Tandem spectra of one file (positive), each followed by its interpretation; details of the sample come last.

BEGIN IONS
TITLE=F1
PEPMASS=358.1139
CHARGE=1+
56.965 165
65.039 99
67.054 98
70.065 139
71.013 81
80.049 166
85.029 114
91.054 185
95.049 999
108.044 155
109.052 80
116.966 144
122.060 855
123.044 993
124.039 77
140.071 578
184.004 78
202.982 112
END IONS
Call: Composition C15H20NO9+; not identified further. Class: Organooxygen compounds. Energy setting: 80.
Assigned peaks: 65.039 C5H5+; 67.054 C5H7+; 70.065 C4H8N+; 71.013 C3H3O2+; 80.049 C5H6N+; 85.029 C4H5O2+; 91.054 C7H7+; 95.049 C6H7O+; 108.044 C6H6NO+; 122.060 C7H8NO+; 123.044 C7H7O2+; 124.039 C6H6NO2+; 140.071 C7H10NO2+

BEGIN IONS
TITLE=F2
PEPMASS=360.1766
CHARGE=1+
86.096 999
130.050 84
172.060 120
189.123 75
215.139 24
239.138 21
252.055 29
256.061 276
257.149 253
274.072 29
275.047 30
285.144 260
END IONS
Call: Likely formula C15H25N3O7 ([M+H]+, ion C15H26N3O7+). Energy setting: 20.
Assigned peaks: 86.096 C5H12N+; 130.050 C5H8NO3+; 172.060 C7H10NO4+ (C8H16N2O3 lost); 189.123 C8H17N2O3+ (C7H9NO4 lost); 257.149 C12H21N2O4+ (C3H5NO3 lost); 285.144 C13H21N2O5+ (C2H5NO2 lost)

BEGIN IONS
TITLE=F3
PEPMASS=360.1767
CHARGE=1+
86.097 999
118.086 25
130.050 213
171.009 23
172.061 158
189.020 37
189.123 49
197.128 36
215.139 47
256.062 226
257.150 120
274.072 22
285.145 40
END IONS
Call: Likely formula C15H25N3O7 ([M+H]+, ion C15H26N3O7+). Energy setting: 25.
Assigned peaks: 86.097 C5H12N+; 130.050 C5H8NO3+; 172.061 C7H10NO4+ (C8H16N2O3 lost); 189.123 C8H17N2O3+ (C7H9NO4 lost); 215.139 C10H19N2O3+ (C5H7NO4 lost); 257.150 C12H21N2O4+ (C3H5NO3 lost); 285.145 C13H21N2O5+ (C2H5NO2 lost)

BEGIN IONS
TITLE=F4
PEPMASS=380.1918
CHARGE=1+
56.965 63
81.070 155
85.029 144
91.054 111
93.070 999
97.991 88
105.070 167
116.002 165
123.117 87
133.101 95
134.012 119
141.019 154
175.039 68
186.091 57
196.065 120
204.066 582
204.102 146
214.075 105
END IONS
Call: Composition C16H30NO9+; not identified further. Energy setting: 50.
Assigned peaks: 81.070 C6H9+; 85.029 C4H5O2+; 91.054 C7H7+; 93.070 C7H9+; 105.070 C8H9+; 123.117 C9H15+; 133.101 C10H13+; 141.019 C6H5O4+; 175.039 C10H7O3+; 186.091 C12H12NO+ (C4H18O8 lost); 204.066 C11H10NO3+ (C5H20O6 lost); 204.102 C12H14NO2+ (C4H16O7 lost)

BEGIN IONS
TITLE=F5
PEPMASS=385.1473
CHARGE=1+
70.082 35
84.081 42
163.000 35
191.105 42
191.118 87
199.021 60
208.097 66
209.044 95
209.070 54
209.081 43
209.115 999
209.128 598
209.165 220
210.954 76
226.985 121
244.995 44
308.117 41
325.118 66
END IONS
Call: Likely formula C16H26O9 ([M+Na]+, ion C16H26NaO9+). Energy setting: 40.
Assigned peaks: 191.105 C10H16NaO2+ (C6H10O7 lost); 199.021 C6H8NaO6+ (C10H18O3 lost); 209.044 C10H9O5+ (C6H17NaO4 lost); 209.081 C11H13O4+ (C5H13NaO5 lost); 209.115 C10H18NaO3+ (C6H8O6 lost)

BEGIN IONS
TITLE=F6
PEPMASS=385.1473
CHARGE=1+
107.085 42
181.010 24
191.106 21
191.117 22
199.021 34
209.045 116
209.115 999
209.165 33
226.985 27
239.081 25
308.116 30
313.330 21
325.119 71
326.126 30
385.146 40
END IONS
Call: Likely formula C16H26O9 ([M+Na]+, ion C16H26NaO9+). Energy setting: 40.
Assigned peaks: 107.085 C8H11+; 209.045 C10H9O5+ (C6H17NaO4 lost); 209.115 C10H18NaO3+ (C6H8O6 lost); 385.146 C16H26NaO9+ precursor

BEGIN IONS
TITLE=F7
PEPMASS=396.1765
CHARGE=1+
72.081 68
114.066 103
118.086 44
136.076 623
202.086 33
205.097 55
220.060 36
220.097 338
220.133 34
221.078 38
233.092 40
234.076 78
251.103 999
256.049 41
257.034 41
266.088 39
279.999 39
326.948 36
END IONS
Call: Likely formula C18H25N3O7 ([M+H]+, ion C18H26N3O7+). Energy setting: 30.
Assigned peaks: 72.081 C4H10N+; 114.066 C4H8N3O+; 118.086 C5H12NO2+; 136.076 C8H10NO+; 205.097 C11H13N2O2+ (C7H13NO5 lost); 220.097 C12H14NO3+ (C6H12N2O4 lost); 234.076 C12H12NO4+ (C6H14N2O3 lost); 251.103 C12H15N2O4+ (C6H11NO3 lost)
Ranked candidates for C18H25N3O7 [M+H]+: Asp-Tyr-Val, CC(C)C(NC(=O)C(Cc1ccc(O)cc1)NC(=O)C(N)CC(=O)O)C(=O)O (0.52); none of these (0.48)

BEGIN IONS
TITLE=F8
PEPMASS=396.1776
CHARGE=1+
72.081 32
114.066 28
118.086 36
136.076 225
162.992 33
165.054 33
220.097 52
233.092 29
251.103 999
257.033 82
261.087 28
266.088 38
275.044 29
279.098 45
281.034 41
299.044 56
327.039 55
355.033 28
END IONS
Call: Likely formula C18H25N3O7 ([M+H]+, ion C18H26N3O7+). Energy setting: 25.
Assigned peaks: 136.076 C8H10NO+; 220.097 C12H14NO3+ (C6H12N2O4 lost); 251.103 C12H15N2O4+ (C6H11NO3 lost); 279.098 C13H15N2O5+ (C5H11NO2 lost)
Ranked candidates for C18H25N3O7 [M+H]+: Asp-Tyr-Val, CC(C)C(NC(=O)C(Cc1ccc(O)cc1)NC(=O)C(N)CC(=O)O)C(=O)O (0.52); none of these (0.48)

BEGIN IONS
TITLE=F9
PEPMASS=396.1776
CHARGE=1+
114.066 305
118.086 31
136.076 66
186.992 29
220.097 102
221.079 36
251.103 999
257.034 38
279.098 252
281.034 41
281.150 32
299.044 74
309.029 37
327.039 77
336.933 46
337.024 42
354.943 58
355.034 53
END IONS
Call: Likely formula C18H25N3O7 ([M+H]+, ion C18H26N3O7+). Energy setting: 20.
Assigned peaks: 114.066 C4H8N3O+; 136.076 C8H10NO+; 220.097 C12H14NO3+ (C6H12N2O4 lost); 251.103 C12H15N2O4+ (C6H11NO3 lost); 279.098 C13H15N2O5+ (C5H11NO2 lost)
Ranked candidates for C18H25N3O7 [M+H]+: Asp-Tyr-Val, CC(C)C(NC(=O)C(Cc1ccc(O)cc1)NC(=O)C(N)CC(=O)O)C(=O)O (0.52); none of these (0.48)

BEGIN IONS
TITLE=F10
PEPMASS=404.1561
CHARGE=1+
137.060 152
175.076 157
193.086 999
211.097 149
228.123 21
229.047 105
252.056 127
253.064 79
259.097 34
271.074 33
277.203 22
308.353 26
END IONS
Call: Likely formula C17H22O10 ([M+NH4]+, ion C17H26NO10+). Energy setting: 20.
Assigned peaks: 137.060 C8H9O2+; 175.076 C11H11O2+; 193.086 C11H13O3+; 211.097 C11H15O4+ (C6H11NO6 lost)

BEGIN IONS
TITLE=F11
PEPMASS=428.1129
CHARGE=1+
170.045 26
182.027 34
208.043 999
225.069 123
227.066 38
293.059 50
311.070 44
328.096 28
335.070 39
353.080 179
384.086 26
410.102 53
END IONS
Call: Likely formula C17H21N3O8S ([M+H]+, ion C17H22N3O8S+). Energy setting: 20.
Assigned peaks: 208.043 C10H10NO2S+; 225.069 C10H13N2O2S+; 293.059 C13H13N2O4S+ (C4H9NO4 lost); 311.070 C13H15N2O5S+ (C4H7NO3 lost); 353.080 C15H17N2O6S+ (C2H5NO2 lost); 410.102 C17H20N3O7S+ (H2O lost)
Ranked candidates for C17H21N3O8S [M+H]+: CC(=O)Nc1ccc(O)c(SCC(NC(=O)CCC(=O)O)C(=O)NCC(=O)O)c1 (in silico) (0.17); none of these (0.83)

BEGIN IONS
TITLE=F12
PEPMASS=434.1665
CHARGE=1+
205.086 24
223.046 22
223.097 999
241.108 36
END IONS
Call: Likely formula C18H24O11 ([M+NH4]+, ion C18H28NO11+). Energy setting: 15.
Assigned peaks: 223.097 C12H15O4+

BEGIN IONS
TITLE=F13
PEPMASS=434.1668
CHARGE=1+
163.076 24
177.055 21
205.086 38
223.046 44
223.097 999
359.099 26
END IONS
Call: Likely formula C18H24O11 ([M+NH4]+, ion C18H28NO11+). Energy setting: 20.
Assigned peaks: 223.097 C12H15O4+

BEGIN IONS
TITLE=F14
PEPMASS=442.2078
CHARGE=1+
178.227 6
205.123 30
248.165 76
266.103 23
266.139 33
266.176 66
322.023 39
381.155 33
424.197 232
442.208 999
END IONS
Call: Likely formula C21H31NO9 ([M+H]+, ion C21H32NO9+). Class: Organooxygen compounds. Energy setting: 15.
Assigned peaks: 205.123 C13H17O2+; 248.165 C15H22NO2+ (C6H10O7 lost); 266.103 C13H16NO5+ (C8H16O4 lost); 266.139 C14H20NO4+ (C7H12O5 lost); 266.176 C15H24NO3+ (C6H8O6 lost); 381.155 C19H25O8+ (C2H7NO lost); 424.197 C21H30NO8+ (H2O lost); 442.208 C21H32NO9+ precursor

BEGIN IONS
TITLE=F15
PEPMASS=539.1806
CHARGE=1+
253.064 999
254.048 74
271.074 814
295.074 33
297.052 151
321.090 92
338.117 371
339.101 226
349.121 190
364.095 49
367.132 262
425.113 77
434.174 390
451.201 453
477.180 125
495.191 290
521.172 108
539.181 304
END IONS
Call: Level 4: C24H23FN8O6 | [M+H]+. Energy setting: 20.
Assigned peaks: 271.074 C12H8FN6O+; 321.090 C16H10FN6O+; 338.117 C16H13FN7O+; 339.101 C16H12FN6O2+; 349.121 C18H14FN6O+ (C6H10N2O5 lost); 425.113 C18H14FN8O4+ (C6H10O2 lost); 434.174 C22H21FN7O2+ (C2H3NO4 lost); 451.201 C22H24FN8O2+ (C2O4 lost); 477.180 C23H22FN8O3+ (CH2O3 lost); 495.191 C23H24FN8O4+ (CO2 lost); 521.172 C24H22FN8O5+ (H2O lost); 539.181 C24H24FN8O6+ precursor

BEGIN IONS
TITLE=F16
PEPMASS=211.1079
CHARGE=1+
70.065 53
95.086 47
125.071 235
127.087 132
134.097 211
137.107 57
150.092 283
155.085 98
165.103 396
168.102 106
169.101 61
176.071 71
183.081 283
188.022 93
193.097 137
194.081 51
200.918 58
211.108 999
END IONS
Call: Composition C10H15N2O3+; not identified further. Energy setting: 20.
Assigned peaks: 70.065 C4H8N+ (C6H7NO3 lost); 95.086 C7H11+ (C3H4N2O3 lost); 125.071 C6H9N2O+ (C4H6O2 lost); 127.087 C6H11N2O+ (C4H4O2 lost); 134.097 C9H12N+ (CH3NO3 lost); 137.107 C8H13N2+ (C2H2O3 lost); 150.092 C9H12NO+ (CH3NO2 lost); 165.103 C9H13N2O+ (CH2O2 lost); 168.102 C9H14NO2+ (HNCO lost); 176.071 C10H10NO2+ (H2O + NH3 lost); 193.097 C10H13N2O2+ (H2O lost); 194.081 C10H12NO3+ (NH3 lost); 211.108 C10H15N2O3+ precursor

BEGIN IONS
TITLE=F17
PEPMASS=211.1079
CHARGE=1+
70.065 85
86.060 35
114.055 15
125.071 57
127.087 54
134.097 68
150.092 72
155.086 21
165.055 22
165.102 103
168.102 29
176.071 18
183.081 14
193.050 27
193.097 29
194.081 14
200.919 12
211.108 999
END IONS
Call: Composition C10H15N2O3+; not identified further. Energy setting: 20.
Assigned peaks: 70.065 C4H8N+ (C6H7NO3 lost); 86.060 C4H8NO+ (C6H7NO2 lost); 114.055 C5H8NO2+ (C5H7NO lost); 125.071 C6H9N2O+ (C4H6O2 lost); 127.087 C6H11N2O+ (C4H4O2 lost); 134.097 C9H12N+ (CH3NO3 lost); 150.092 C9H12NO+ (CH3NO2 lost); 165.055 C9H9O3+ (CH6N2 lost); 165.102 C9H13N2O+ (CH2O2 lost); 168.102 C9H14NO2+ (HNCO lost); 176.071 C10H10NO2+ (H2O + NH3 lost); 193.097 C10H13N2O2+ (H2O lost); 194.081 C10H12NO3+ (NH3 lost); 211.108 C10H15N2O3+ precursor

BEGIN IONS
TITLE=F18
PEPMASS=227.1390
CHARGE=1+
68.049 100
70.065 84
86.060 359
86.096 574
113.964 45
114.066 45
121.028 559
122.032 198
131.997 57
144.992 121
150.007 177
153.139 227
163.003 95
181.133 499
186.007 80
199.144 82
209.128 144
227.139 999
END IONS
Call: Composition C11H19N2O3+; not identified further. Energy setting: 20.
Assigned peaks: 68.049 C4H6N+ (C7H13NO3 lost); 70.065 C4H8N+ (C7H11NO3 lost); 86.060 C4H8NO+ (C7H11NO2 lost); 86.096 C5H12N+ (C6H7NO3 lost); 121.028 C7H5O2+ (C4H14N2O lost); 153.139 C9H17N2+ (C2H2O3 lost); 181.133 C10H17N2O+ (CH2O2 lost); 199.144 C10H19N2O2+ (CO lost); 209.128 C11H17N2O2+ (H2O lost); 227.139 C11H19N2O3+ precursor
Ranked candidates for C11H18N2O3 [M+H]+: cyclo(2-Hydroxy-Pro-Leu), CC(C)CC1NC(=O)C2(O)CCCN2C1=O (0.14); Staphyloamide A, CCC(C)C1NC(=O)C2(O)CCCN2C1=O (0.08); CC(C)CC1N=C(O)C2CCC(O)N2C1=O (0.04); CCC(C)C1NC(=O)C2CC(O)CN2C1=O (0.04); none of these (0.70)

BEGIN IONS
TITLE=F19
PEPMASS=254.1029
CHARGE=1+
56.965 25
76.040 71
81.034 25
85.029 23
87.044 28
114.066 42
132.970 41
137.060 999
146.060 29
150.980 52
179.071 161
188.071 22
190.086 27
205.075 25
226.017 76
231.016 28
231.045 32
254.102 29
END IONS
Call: Composition C12H16NO5+; not identified further. Energy setting: 30.
Assigned peaks: 76.040 C2H6NO2+ (C10H10O3 lost); 137.060 C8H9O2+ (C4H7NO3 lost); 179.071 C10H11O3+ (C2H5NO2 lost); 254.102 C12H16NO5+ precursor

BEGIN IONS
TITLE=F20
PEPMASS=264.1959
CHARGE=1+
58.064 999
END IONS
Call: Composition C16H26NO2+; not identified further. Energy setting: 30.
Assigned peaks: 58.064 C3H8N+
Ranked candidates for C16H25NO2 [M+H]+: Tramadol, COc1cccc(C2(O)CCCCC2CN(C)C)c1 (0.06); Desvenlafaxine, CN(C)CC(c1ccc(O)cc1)C1(O)CCCCC1 (0.04); none of these (0.90)

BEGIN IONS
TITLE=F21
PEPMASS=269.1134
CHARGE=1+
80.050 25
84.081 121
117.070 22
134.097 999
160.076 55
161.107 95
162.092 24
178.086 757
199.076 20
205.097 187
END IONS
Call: Likely formula C12H16N2O5 ([M+H]+, ion C12H17N2O5+). Energy setting: 40.
Assigned peaks: 84.081 C5H10N+ (C7H7NO5 lost); 134.097 C9H12N+ (C3H5NO5 lost); 160.076 C10H10NO+ (C2H7NO4 lost); 161.107 C10H13N2+ (C2H4O5 lost); 178.086 C10H12NO2+ (C2H5NO3 lost); 205.097 C11H13N2O2+ (CH2O2 + H2O lost)
Ranked candidates for C12H16N2O5 [M+H]+: NC(CCCCn1c(C=O)ccc1C(=O)O)C(=O)O (in silico) (0.19); none of these (0.81)

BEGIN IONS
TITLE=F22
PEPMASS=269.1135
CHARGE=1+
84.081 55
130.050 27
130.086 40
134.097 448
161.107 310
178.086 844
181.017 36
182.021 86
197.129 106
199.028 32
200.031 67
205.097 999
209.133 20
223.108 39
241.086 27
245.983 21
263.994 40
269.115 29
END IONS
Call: Likely formula C12H16N2O5 ([M+H]+, ion C12H17N2O5+). Energy setting: 25.
Assigned peaks: 84.081 C5H10N+ (C7H7NO5 lost); 130.086 C6H12NO2+ (C6H5NO3 lost); 134.097 C9H12N+ (C3H5NO5 lost); 161.107 C10H13N2+ (C2H4O5 lost); 178.086 C10H12NO2+ (C2H5NO3 lost); 197.129 C10H17N2O2+ (C2O3 lost); 205.097 C11H13N2O2+ (CH2O2 + H2O lost); 269.115 C12H17N2O5+ precursor
Ranked candidates for C12H16N2O5 [M+H]+: NC(CCCCn1c(C=O)ccc1C(=O)O)C(=O)O (in silico) (0.18); none of these (0.82)

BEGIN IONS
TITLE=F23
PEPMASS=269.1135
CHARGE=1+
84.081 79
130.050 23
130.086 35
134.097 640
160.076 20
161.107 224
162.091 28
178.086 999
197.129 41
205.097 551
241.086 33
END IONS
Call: Likely formula C12H16N2O5 ([M+H]+, ion C12H17N2O5+). Energy setting: 30.
Assigned peaks: 84.081 C5H10N+ (C7H7NO5 lost); 134.097 C9H12N+ (C3H5NO5 lost); 161.107 C10H13N2+ (C2H4O5 lost); 178.086 C10H12NO2+ (C2H5NO3 lost); 197.129 C10H17N2O2+ (C2O3 lost); 205.097 C11H13N2O2+ (CH2O2 + H2O lost)
Ranked candidates for C12H16N2O5 [M+H]+: NC(CCCCn1c(C=O)ccc1C(=O)O)C(=O)O (in silico) (0.18); none of these (0.82)

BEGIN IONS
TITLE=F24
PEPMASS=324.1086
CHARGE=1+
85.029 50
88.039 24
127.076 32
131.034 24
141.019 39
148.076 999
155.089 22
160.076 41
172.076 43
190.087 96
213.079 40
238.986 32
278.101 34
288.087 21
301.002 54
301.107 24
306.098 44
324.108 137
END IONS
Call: Likely formula C15H17NO7 ([M+H]+, ion C15H18NO7+). Energy setting: 25.
Assigned peaks: 85.029 C4H5O2+; 148.076 C9H10NO+ (C6H8O6 lost); 160.076 C10H10NO+ (C5H8O6 lost); 172.076 C11H10NO+ (C4H8O6 lost); 190.087 C11H12NO2+ (C4H6O5 lost); 306.098 C15H16NO6+ (H2O lost); 324.108 C15H18NO7+ precursor

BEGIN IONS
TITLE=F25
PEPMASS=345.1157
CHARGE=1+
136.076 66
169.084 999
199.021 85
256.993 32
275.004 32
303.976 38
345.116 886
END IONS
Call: Likely formula C13H22O9 ([M+Na]+, ion C13H22NaO9+). Energy setting: 15.
Assigned peaks: 169.084 C7H14NaO3+ (C6H8O6 lost); 199.021 C6H8NaO6+ (C7H14O3 lost); 345.116 C13H22NaO9+ precursor

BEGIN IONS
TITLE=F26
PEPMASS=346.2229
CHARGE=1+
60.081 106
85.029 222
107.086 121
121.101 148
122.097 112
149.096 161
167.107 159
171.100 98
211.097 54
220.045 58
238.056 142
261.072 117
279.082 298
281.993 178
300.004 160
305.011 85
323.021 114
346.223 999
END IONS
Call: [M+H]+ of CAR 10:1;O2, C17H31NO6 (rule-based lipid annotation). Energy setting: 25.
Assigned peaks: 60.081 C3H10N+; 85.029 C4H5O2+; 107.086 C8H11+; 121.101 C9H13+; 122.097 C8H12N+; 149.096 C10H13O+ (C7H19NO5 lost); 167.107 C10H15O2+ (C7H17NO4 lost); 346.223 C17H32NO6+ precursor

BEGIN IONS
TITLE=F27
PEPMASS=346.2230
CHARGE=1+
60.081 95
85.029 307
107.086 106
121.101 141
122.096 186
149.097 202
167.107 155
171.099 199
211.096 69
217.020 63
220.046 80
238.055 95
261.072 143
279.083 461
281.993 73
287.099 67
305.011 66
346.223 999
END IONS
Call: CAR 10:1;O2, C17H31NO6, [M+H]+; acylcarnitine by its class-specific fragments. Energy setting: 25.
Assigned peaks: 60.081 C3H10N+; 85.029 C4H5O2+; 107.086 C8H11+; 121.101 C9H13+; 122.096 C8H12N+; 149.097 C10H13O+ (C7H19NO5 lost); 167.107 C10H15O2+ (C7H17NO4 lost); 346.223 C17H32NO6+ precursor

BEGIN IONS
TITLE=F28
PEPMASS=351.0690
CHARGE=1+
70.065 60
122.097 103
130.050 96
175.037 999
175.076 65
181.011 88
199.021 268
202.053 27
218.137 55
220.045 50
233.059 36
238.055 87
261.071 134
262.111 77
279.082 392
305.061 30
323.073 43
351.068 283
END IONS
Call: Likely formula C14H16O9 ([M+Na]+, ion C14H16NaO9+). Energy setting: 25.
Assigned peaks: 175.037 C8H8NaO3+ (C6H8O6 lost); 175.076 C11H11O2+ (C3H5NaO7 lost); 181.011 C6H6NaO5+ (C8H10O4 lost); 199.021 C6H8NaO6+ (C8H8O3 lost); 351.068 C14H16NaO9+ precursor

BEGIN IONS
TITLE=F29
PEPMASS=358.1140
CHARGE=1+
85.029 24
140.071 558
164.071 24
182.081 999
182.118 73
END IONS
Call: Likely formula C15H19NO9 ([M+H]+, ion C15H20NO9+). Energy setting: 25.
Assigned peaks: 140.071 C7H10NO2+; 182.081 C9H12NO3+ (C6H8O6 lost); 182.118 C10H16NO2+ (C5H4O7 lost)

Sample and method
Source given for the study: Homo sapiens
Dataset: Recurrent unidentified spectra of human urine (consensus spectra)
